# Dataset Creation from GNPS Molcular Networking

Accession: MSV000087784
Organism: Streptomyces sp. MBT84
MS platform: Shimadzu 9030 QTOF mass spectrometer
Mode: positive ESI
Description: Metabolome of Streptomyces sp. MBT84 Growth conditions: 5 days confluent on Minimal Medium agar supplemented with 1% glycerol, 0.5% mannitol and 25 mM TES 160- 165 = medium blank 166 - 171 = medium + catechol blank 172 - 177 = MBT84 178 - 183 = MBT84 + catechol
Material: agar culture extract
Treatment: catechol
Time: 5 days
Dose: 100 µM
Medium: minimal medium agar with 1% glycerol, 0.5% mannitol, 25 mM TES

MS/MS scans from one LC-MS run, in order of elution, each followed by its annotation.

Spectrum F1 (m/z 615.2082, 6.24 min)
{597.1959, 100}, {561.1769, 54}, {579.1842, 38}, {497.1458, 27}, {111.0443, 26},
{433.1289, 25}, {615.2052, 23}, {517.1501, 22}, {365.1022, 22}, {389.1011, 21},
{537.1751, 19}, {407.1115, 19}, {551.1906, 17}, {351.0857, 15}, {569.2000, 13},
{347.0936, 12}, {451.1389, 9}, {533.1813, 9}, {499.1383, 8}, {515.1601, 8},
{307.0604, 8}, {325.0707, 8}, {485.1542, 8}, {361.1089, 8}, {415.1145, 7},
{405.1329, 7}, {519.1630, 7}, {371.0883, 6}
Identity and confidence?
Likely formula C31H34O13 ([M+H]+, ion C31H35O13+).
Peak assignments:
  615.2052 precursor
  597.1959 C31H33O12+ (loss of H2O)
  579.1842 C31H31O11+ (loss of 2 H2O)
  569.2000 C30H33O11+ (loss of CH2O2)
  561.1769 C31H29O10+ (loss of 3 H2O)
  551.1906 C30H31O10+ (loss of CH2O2 + H2O)
  537.1751 C29H29O10+ (loss of C2H6O3)
  533.1813 C30H29O9+ (loss of CH6O4)
  519.1630 C29H27O9+ (loss of C2H8O4)
  517.1501 C29H25O9+ (loss of C2H10O4)
  499.1383 C29H23O8+
  497.1458 C26H25O10+
  451.1389 C25H23O8+
  433.1289 C25H21O7+
  407.1115 C23H19O7+
  405.1329 C24H21O6+
  389.1011 C23H17O6+
  365.1022 C21H17O6+
  351.0857 C20H15O6+
  325.0707 C18H13O6+
  307.0604 C18H11O5+
  111.0443 C6H7O2+

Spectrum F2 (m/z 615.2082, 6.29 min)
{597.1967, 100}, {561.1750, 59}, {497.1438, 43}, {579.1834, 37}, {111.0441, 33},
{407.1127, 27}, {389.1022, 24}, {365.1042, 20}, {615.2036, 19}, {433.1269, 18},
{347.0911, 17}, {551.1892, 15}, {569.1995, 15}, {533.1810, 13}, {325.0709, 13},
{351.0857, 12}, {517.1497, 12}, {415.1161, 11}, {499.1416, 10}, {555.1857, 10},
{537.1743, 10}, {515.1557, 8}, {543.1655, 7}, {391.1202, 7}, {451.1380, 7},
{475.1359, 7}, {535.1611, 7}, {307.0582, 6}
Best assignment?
Likely formula C31H34O13 ([M+H]+, ion C31H35O13+).
Peak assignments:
  615.2036 precursor
  597.1967 C31H33O12+ (loss of H2O)
  579.1834 C31H31O11+ (loss of 2 H2O)
  569.1995 C30H33O11+ (loss of CH2O2)
  561.1750 C31H29O10+ (loss of 3 H2O)
  555.1857 C29H31O11+ (loss of C2H4O2)
  551.1892 C30H31O10+ (loss of CH2O2 + H2O)
  543.1655 C31H27O9+ (loss of H8O4)
  537.1743 C29H29O10+ (loss of C2H6O3)
  535.1611 C29H27O10+ (loss of C2H8O3)
  533.1810 C30H29O9+ (loss of CH6O4)
  517.1497 C29H25O9+ (loss of C2H10O4)
  515.1557 C26H27O11+
  497.1438 C26H25O10+
  451.1380 C25H23O8+
  433.1269 C25H21O7+
  407.1127 C23H19O7+
  389.1022 C23H17O6+
  351.0857 C20H15O6+
  347.0911 C21H15O5+
  325.0709 C18H13O6+
  111.0441 C6H7O2+

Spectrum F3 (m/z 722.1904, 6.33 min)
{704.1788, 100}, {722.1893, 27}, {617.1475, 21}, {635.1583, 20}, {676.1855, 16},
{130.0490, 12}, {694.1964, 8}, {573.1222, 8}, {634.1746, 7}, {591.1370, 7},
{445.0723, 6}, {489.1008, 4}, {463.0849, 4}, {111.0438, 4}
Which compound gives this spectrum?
Precursor ion composition C38H25FN9O6+; no structure assigned.
Peak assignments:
  722.1893 precursor
  704.1788 C38H23FN9O5+ (loss of H2O)
  694.1964 C37H25FN9O5+ (loss of CO)
  676.1855 C37H23FN9O4+ (loss of CH2O2)
  130.0490 C5H8NO3+
  111.0438 C6H7O2+

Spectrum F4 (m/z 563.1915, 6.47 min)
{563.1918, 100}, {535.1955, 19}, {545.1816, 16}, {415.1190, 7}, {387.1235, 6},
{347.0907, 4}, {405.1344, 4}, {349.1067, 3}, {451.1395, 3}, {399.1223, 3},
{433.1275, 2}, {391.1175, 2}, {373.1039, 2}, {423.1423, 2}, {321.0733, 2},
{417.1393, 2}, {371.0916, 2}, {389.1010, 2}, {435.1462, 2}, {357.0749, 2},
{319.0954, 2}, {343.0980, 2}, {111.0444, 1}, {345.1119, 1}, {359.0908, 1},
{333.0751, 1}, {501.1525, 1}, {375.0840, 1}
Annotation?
The ion is C31H31O10+.
Peak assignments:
  563.1918 precursor
  545.1816 C31H29O9+ (loss of H2O)
  535.1955 C30H31O9+ (loss of CO)
  501.1525 C29H25O8+ (loss of C2H6O2)
  451.1395 C25H23O8+
  433.1275 C25H21O7+
  423.1423 C24H23O7+
  415.1190 C25H19O6+
  405.1344 C24H21O6+
  399.1223 C25H19O5+
  391.1175 C23H19O6+
  389.1010 C23H17O6+
  387.1235 C24H19O5+
  371.0916 C23H15O5+
  359.0908 C22H15O5+
  357.0749 C22H13O5+
  349.1067 C21H17O5+
  347.0907 C21H15O5+
  345.1119 C22H17O4+
  333.0751 C20H13O5+
  319.0954 C20H15O4+
  111.0444 C6H7O2+
Chance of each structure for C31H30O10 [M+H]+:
  Moromycin B, CC1OC2OC3C(C)OC(c4ccc5c(c4O)C(=O)c4ccc6c(c4C5=O)C(=O)CC(C)(O)C6)CC3OC2CC1=O (0.16)
  Grincamycin L, CC1OC(OC2CCC(c3ccc4c(c3O)C(=O)c3cc5c(c(O)c3C4=O)CC(C)(O)CC5=O)OC2C)C=CC1=O (0.11)
  something else (0.73)

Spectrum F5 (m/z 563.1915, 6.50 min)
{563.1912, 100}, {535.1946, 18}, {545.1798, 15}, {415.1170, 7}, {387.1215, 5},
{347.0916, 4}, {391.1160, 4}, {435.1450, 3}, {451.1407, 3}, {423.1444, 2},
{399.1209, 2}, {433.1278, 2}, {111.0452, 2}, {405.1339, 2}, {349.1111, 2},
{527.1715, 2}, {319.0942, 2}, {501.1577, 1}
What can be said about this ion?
The ion is C31H31O10+.
Peak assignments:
  563.1912 precursor
  545.1798 C31H29O9+ (loss of H2O)
  535.1946 C30H31O9+ (loss of CO)
  527.1715 C31H27O8+ (loss of 2 H2O)
  435.1450 C25H23O7+
  433.1278 C25H21O7+
  423.1444 C24H23O7+
  415.1170 C25H19O6+
  405.1339 C24H21O6+
  399.1209 C25H19O5+
  391.1160 C23H19O6+
  387.1215 C24H19O5+
  349.1111 C14H21O10+
  347.0916 C21H15O5+

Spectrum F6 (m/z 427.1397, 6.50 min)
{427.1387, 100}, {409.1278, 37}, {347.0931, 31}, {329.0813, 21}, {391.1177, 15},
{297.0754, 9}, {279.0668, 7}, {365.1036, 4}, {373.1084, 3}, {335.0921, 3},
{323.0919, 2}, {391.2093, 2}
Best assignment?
The ion is C23H23O8+.
Peak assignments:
  427.1387 precursor
  409.1278 C23H21O7+ (loss of H2O)
  391.1177 C23H19O6+ (loss of 2 H2O)
  373.1084 C23H17O5+ (loss of 3 H2O)
  335.0921 C20H15O5+ (loss of C3H8O3)
  329.0813 C21H13O4+ (loss of C2H10O4)
  323.0919 C19H15O5+
  297.0754 C17H13O5+

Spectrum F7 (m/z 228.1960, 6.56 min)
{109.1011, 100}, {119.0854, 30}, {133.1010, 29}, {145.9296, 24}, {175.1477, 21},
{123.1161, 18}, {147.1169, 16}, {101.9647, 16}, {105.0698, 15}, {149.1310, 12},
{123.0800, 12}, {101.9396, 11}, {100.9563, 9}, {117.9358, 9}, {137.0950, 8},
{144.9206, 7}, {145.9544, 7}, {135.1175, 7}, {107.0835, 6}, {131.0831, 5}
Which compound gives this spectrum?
The ion is C13H26NO2+.
Peak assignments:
  175.1477 C13H19+ (loss of 2 H2O + NH3)
  147.1169 C11H15+ (loss of C2H11NO2)
  135.1175 C10H15+ (loss of C3H11NO2)
  133.1010 C10H13+ (loss of C3H13NO2)
  123.1161 C9H15+
  123.0800 C8H11O+
  119.0854 C9H11+
  109.1011 C8H13+
  105.0698 C8H9+

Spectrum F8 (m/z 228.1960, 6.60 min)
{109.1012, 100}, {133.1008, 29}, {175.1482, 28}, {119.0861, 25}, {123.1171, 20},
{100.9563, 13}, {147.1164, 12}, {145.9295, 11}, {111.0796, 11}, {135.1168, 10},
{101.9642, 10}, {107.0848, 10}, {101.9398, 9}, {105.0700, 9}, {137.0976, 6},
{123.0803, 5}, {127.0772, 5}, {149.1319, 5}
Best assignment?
The ion is C13H26NO2+.
Peak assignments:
  175.1482 C13H19+ (loss of 2 H2O + NH3)
  149.1319 C11H17+ (loss of C2H9NO2)
  147.1164 C11H15+ (loss of C2H11NO2)
  135.1168 C10H15+ (loss of C3H11NO2)
  133.1008 C10H13+ (loss of C3H13NO2)
  123.1171 C9H15+
  123.0803 C8H11O+
  119.0861 C9H11+
  111.0796 C7H11O+
  109.1012 C8H13+
  107.0848 C8H11+
  105.0700 C8H9+

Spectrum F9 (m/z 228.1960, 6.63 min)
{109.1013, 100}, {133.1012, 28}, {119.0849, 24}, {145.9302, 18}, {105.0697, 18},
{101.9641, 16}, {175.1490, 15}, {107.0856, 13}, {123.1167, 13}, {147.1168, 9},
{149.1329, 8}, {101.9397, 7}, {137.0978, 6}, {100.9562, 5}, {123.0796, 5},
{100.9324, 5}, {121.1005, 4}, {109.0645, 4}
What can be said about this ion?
The ion is C13H26NO2+.
Peak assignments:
  149.1329 C11H17+ (loss of C2H9NO2)
  147.1168 C11H15+ (loss of C2H11NO2)
  133.1012 C10H13+ (loss of C3H13NO2)
  123.1167 C9H15+
  123.0796 C8H11O+
  121.1005 C9H13+
  119.0849 C9H11+
  109.1013 C8H13+
  109.0645 C7H9O+
  107.0856 C8H11+
  105.0697 C8H9+

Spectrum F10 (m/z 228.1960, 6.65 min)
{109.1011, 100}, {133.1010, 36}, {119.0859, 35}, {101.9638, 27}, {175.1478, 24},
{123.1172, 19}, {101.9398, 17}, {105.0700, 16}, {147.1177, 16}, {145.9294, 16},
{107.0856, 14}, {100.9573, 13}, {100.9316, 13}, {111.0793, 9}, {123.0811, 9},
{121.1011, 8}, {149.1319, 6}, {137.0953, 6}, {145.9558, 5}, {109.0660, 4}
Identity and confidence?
The ion is C13H26NO2+.
Peak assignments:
  175.1478 C13H19+ (loss of 2 H2O + NH3)
  149.1319 C11H17+ (loss of C2H9NO2)
  147.1177 C11H15+ (loss of C2H11NO2)
  133.1010 C10H13+ (loss of C3H13NO2)
  123.1172 C9H15+
  123.0811 C8H11O+
  121.1011 C9H13+
  119.0859 C9H11+
  109.1011 C8H13+
  107.0856 C8H11+
  105.0700 C8H9+

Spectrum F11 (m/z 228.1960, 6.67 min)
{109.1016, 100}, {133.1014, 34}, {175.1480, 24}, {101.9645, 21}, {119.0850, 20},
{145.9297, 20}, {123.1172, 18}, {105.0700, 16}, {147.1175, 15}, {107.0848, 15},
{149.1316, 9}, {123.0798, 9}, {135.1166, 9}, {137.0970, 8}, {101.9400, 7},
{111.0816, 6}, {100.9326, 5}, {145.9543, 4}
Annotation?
The ion is C13H26NO2+.
Peak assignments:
  175.1480 C13H19+ (loss of 2 H2O + NH3)
  149.1316 C11H17+ (loss of C2H9NO2)
  147.1175 C11H15+ (loss of C2H11NO2)
  135.1166 C10H15+ (loss of C3H11NO2)
  133.1014 C10H13+ (loss of C3H13NO2)
  123.1172 C9H15+
  123.0798 C8H11O+
  119.0850 C9H11+
  109.1016 C8H13+
  107.0848 C8H11+
  105.0700 C8H9+

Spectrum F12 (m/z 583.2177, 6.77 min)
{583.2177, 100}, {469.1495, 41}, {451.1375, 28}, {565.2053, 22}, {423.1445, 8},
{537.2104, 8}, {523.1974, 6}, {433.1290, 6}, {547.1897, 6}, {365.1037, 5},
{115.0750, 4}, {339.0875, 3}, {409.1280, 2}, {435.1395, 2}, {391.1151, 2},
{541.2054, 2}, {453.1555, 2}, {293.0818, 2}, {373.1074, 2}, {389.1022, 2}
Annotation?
Likely formula C31H34O11 ([M+H]+, ion C31H35O11+).
Peak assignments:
  583.2177 precursor
  565.2053 C31H33O10+ (loss of H2O)
  541.2054 C29H33O10+ (loss of C2H2O)
  537.2104 C30H33O9+ (loss of CH2O2)
  523.1974 C29H31O9+ (loss of C2H4O2)
  469.1495 C25H25O9+
  453.1555 C25H25O8+
  451.1375 C25H23O8+
  433.1290 C25H21O7+
  423.1445 C24H23O7+
  409.1280 C23H21O7+
  389.1022 C23H17O6+
  373.1074 C23H17O5+
  339.0875 C19H15O6+
  293.0818 C18H13O4+
  115.0750 C6H11O2+

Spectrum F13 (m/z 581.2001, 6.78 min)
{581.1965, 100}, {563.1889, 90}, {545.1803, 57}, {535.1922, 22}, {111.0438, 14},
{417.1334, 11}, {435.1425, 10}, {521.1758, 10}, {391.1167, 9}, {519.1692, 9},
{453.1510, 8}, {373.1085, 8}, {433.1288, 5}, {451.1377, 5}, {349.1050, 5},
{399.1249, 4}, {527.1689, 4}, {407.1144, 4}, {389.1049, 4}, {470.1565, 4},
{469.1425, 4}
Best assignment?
Best formula C25H28ClF3N8O3 as [M+H]+; not identified further.
Peak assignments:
  581.1965 precursor
  563.1889 C25H27ClF3N8O2+ (loss of H2O)
  545.1803 C25H25ClF3N8O+ (loss of 2 H2O)
  535.1922 C24H27ClF3N8O+ (loss of CH2O2)
  527.1689 C25H23ClF3N8+ (loss of 3 H2O)
  521.1758 C23H26ClF2N7O3+•
  519.1692 C24H26ClF2N6O3+ (loss of CH3FN2)

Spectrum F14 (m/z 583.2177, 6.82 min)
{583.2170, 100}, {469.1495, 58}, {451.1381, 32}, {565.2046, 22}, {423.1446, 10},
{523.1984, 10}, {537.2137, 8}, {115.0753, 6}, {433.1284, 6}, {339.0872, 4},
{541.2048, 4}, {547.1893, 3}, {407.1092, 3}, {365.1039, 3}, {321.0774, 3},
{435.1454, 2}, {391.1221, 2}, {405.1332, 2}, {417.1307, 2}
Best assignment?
Likely formula C31H34O11 ([M+H]+, ion C31H35O11+).
Peak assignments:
  583.2170 precursor
  565.2046 C31H33O10+ (loss of H2O)
  541.2048 C29H33O10+ (loss of C2H2O)
  537.2137 C30H33O9+ (loss of CH2O2)
  469.1495 C25H25O9+
  451.1381 C25H23O8+
  435.1454 C25H23O7+
  433.1284 C25H21O7+
  423.1446 C24H23O7+
  405.1332 C24H21O6+
  391.1221 C16H23O11+
  339.0872 C19H15O6+
  115.0753 C6H11O2+

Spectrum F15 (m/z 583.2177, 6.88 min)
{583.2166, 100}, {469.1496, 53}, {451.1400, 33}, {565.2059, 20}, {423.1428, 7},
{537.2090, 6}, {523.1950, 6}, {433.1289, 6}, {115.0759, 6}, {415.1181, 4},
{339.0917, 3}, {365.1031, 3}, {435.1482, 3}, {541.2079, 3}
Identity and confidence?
Likely formula C31H34O11 ([M+H]+, ion C31H35O11+).
Peak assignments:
  583.2166 precursor
  565.2059 C31H33O10+ (loss of H2O)
  541.2079 C29H33O10+ (loss of C2H2O)
  523.1950 C29H31O9+ (loss of C2H4O2)
  469.1496 C25H25O9+
  451.1400 C25H23O8+
  433.1289 C25H21O7+
  423.1428 C24H23O7+
  365.1031 C21H17O6+
  339.0917 C12H19O11+
  115.0759 C6H11O2+

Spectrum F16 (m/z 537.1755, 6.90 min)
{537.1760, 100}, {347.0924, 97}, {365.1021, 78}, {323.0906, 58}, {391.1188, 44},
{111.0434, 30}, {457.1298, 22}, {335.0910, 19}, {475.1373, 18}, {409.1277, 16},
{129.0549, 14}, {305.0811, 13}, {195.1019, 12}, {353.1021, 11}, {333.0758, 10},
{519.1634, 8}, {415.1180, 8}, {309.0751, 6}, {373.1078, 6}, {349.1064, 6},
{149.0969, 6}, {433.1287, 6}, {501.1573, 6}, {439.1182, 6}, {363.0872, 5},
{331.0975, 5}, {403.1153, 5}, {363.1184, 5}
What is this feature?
The ion is C29H29O10+.
Peak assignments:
  537.1760 precursor
  519.1634 C29H27O9+ (loss of H2O)
  475.1373 C27H23O8+ (loss of C2H6O2)
  457.1298 C27H21O7+ (loss of C2H8O3)
  439.1182 C27H19O6+ (loss of C2H10O4)
  433.1287 C25H21O7+
  415.1180 C25H19O6+
  409.1277 C23H21O7+
  391.1188 C23H19O6+
  373.1078 C23H17O5+
  365.1021 C21H17O6+
  363.0872 C21H15O6+
  353.1021 C20H17O6+
  349.1064 C21H17O5+
  347.0924 C21H15O5+
  335.0910 C20H15O5+
  333.0758 C20H13O5+
  331.0975 C21H15O4+
  323.0906 C19H15O5+
  309.0751 C18H13O5+
  305.0811 C19H13O4+
  195.1019 C11H15O3+
  149.0969 C10H13O+
  129.0549 C6H9O3+
  111.0434 C6H7O2+

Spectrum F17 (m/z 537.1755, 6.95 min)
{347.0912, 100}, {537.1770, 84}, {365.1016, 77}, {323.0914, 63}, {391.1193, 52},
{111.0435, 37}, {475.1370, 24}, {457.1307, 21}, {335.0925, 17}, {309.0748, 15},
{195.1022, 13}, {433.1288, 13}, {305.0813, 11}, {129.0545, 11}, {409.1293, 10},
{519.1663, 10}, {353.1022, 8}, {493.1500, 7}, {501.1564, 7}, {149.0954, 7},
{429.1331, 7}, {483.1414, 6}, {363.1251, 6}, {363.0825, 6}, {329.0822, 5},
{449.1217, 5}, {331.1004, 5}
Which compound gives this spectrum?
The ion is C29H29O10+.
Peak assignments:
  537.1770 precursor
  519.1663 C29H27O9+ (loss of H2O)
  493.1500 C27H25O9+ (loss of C2H4O)
  483.1414 C29H23O7+ (loss of 3 H2O)
  475.1370 C27H23O8+ (loss of C2H6O2)
  449.1217 C25H21O8+ (loss of C4H8O2)
  433.1288 C25H21O7+
  429.1331 C26H21O6+
  409.1293 C23H21O7+
  365.1016 C21H17O6+
  353.1022 C20H17O6+
  347.0912 C21H15O5+
  335.0925 C20H15O5+
  323.0914 C19H15O5+
  309.0748 C18H13O5+
  305.0813 C19H13O4+
  195.1022 C11H15O3+
  149.0954 C10H13O+
  129.0545 C6H9O3+
  111.0435 C6H7O2+

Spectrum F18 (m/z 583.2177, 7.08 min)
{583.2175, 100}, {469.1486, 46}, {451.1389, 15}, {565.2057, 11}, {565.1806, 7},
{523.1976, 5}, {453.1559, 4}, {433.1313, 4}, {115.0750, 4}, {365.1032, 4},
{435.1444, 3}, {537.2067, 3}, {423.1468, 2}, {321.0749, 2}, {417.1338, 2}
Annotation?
Likely formula C31H34O11 ([M+H]+, ion C31H35O11+).
Peak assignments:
  583.2175 precursor
  565.2057 C31H33O10+ (loss of H2O)
  523.1976 C29H31O9+ (loss of C2H4O2)
  469.1486 C25H25O9+
  453.1559 C25H25O8+
  451.1389 C25H23O8+
  435.1444 C25H23O7+
  417.1338 C25H21O6+
  365.1032 C21H17O6+
  321.0749 C19H13O5+
  115.0750 C6H11O2+

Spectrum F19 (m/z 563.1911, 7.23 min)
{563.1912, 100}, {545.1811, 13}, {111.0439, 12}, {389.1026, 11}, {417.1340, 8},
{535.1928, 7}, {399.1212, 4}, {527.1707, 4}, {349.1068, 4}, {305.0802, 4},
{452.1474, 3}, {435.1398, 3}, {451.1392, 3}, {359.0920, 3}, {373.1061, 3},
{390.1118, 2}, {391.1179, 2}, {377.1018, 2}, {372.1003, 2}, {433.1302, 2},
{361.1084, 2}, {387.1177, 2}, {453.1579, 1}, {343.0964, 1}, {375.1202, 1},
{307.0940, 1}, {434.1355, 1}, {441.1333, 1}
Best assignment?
Likely formula C31H30O10 ([M+H]+, ion C31H31O10+).
Peak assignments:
  563.1912 precursor
  545.1811 C31H29O9+ (loss of H2O)
  527.1707 C31H27O8+ (loss of 2 H2O)
  452.1474 C25H24O8+•
  451.1392 C25H23O8+
  441.1333 C27H21O6+
  417.1340 C25H21O6+
  399.1212 C25H19O5+
  391.1179 C23H19O6+
  389.1026 C23H17O6+
  377.1018 C22H17O6+
  373.1061 C23H17O5+
  372.1003 C23H16O5+•
  359.0920 C22H15O5+
  349.1068 C21H17O5+
  343.0964 C22H15O4+
  305.0802 C19H13O4+
  111.0439 C6H7O2+
Chance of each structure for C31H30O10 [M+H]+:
  Moromycin B, CC1OC2OC3C(C)OC(c4ccc5c(c4O)C(=O)c4ccc6c(c4C5=O)C(=O)CC(C)(O)C6)CC3OC2CC1=O (0.18)
  Grincamycin L, CC1OC(OC2CCC(c3ccc4c(c3O)C(=O)c3cc5c(c(O)c3C4=O)CC(C)(O)CC5=O)OC2C)C=CC1=O (0.13)
  something else (0.69)

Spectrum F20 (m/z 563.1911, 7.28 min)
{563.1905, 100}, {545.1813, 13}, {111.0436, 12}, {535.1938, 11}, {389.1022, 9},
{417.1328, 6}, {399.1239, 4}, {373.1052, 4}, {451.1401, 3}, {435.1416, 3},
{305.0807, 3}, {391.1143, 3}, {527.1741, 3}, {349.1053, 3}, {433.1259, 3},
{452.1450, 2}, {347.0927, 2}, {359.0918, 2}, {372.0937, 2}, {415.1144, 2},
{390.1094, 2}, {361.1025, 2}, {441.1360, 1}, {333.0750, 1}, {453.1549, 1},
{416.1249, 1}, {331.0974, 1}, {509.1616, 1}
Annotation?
Likely formula C31H30O10 ([M+H]+, ion C31H31O10+).
Peak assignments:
  563.1905 precursor
  545.1813 C31H29O9+ (loss of H2O)
  535.1938 C30H31O9+ (loss of CO)
  453.1549 C25H25O8+
  452.1450 C25H24O8+•
  451.1401 C25H23O8+
  435.1416 C25H23O7+
  417.1328 C25H21O6+
  399.1239 C25H19O5+
  390.1094 C23H18O6+•
  389.1022 C23H17O6+
  373.1052 C23H17O5+
  359.0918 C22H15O5+
  349.1053 C21H17O5+
  333.0750 C20H13O5+
  331.0974 C21H15O4+
  305.0807 C19H13O4+
  111.0436 C6H7O2+
Chance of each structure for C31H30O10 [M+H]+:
  Moromycin B, CC1OC2OC3C(C)OC(c4ccc5c(c4O)C(=O)c4ccc6c(c4C5=O)C(=O)CC(C)(O)C6)CC3OC2CC1=O (0.18)
  Grincamycin L, CC1OC(OC2CCC(c3ccc4c(c3O)C(=O)c3cc5c(c(O)c3C4=O)CC(C)(O)CC5=O)OC2C)C=CC1=O (0.13)
  something else (0.69)
